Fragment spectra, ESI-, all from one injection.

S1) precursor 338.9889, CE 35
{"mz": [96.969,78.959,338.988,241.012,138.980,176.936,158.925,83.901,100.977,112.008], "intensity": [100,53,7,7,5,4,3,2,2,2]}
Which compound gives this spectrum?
Likely formula C6H14O12P2 ([M-H]-, ion C6H13O12P2-). Class: Organooxygen compounds. Retention 0.4 min.
Peak assignments: 78.959 O3P-; 96.969 H2O4P-; 138.980 C2H4O5P-; 241.012 C6H10O8P- (H3PO4 lost); 338.988 precursor
Ranked candidates for C6H14O12P2 [M-H]-: 30% Fosfructose, O=P(O)(O)OCC1OC(O)(COP(=O)(O)O)C(O)C1O; 14% 1,6-di-O-phosphono-fructose, O=C(COP(=O)(O)O)C(O)C(O)C(O)COP(=O)(O)O; 13% Fructose 2,6-bisphosphate, O=P(O)(O)OCC1OC(CO)(OP(=O)(O)O)C(O)C1O; 43% something else

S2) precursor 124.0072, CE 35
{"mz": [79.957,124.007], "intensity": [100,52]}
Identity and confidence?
[M-H]- of C2H7NO3S: Taurine, NCCS(=O)(=O)O. Class: Organic sulfonic acids and derivatives. Retention 0.7 min.
Ranked candidates for C2H7NO3S [M-H]-: 97% Taurine, NCCS(=O)(=O)O; 3% something else

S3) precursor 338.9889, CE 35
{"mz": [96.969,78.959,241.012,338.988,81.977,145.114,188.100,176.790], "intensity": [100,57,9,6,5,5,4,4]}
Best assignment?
Likely formula C6H14O12P2 ([M-H]-, ion C6H13O12P2-). Class: Organooxygen compounds. Retention 0.5 min.
Peak assignments: 78.959 O3P-; 96.969 H2O4P-; 241.012 C6H10O8P- (H3PO4 lost); 338.988 precursor
Ranked candidates for C6H14O12P2 [M-H]-: 30% Fosfructose, O=P(O)(O)OCC1OC(O)(COP(=O)(O)O)C(O)C1O; 14% 1,6-di-O-phosphono-fructose, O=C(COP(=O)(O)O)C(O)C(O)C(O)COP(=O)(O)O; 13% Fructose 2,6-bisphosphate, O=P(O)(O)OCC1OC(CO)(OP(=O)(O)O)C(O)C1O; 43% something else

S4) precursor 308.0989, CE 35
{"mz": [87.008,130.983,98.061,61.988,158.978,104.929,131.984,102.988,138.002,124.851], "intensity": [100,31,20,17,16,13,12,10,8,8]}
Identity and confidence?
Ion formula C11H18NO9-; adduct and structure open. Class: Organooxygen compounds. Retention 0.5 min.
Peak assignments: 87.008 C3H3O3-; 98.061 C5H8NO-; 158.978 CH3O9-

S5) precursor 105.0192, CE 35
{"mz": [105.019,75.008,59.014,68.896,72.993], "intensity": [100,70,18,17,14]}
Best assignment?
Ion formula C3H5O4-; adduct and structure open. Class: Organooxygen compounds. Retention 0.5 min.
Peak assignments: 59.014 C2H3O2- (CH2O2 lost); 72.993 C2HO3- (CH4O lost); 75.008 C2H3O3- (CH2O lost); 105.019 precursor

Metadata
Source: Homo sapiens
Instrument: Thermo Fusion Tribrid Orbitrap
Material: colon biopsy
Treatment: before FMT-AID
Clinical group: ulcerative colitis
Sample: chromatography: Reversed phase; ACQUITY UPLC CSH C18 (100 x 1 mm, 1.7 um); sample source: Biopsy; factor: Pre-FMT
Data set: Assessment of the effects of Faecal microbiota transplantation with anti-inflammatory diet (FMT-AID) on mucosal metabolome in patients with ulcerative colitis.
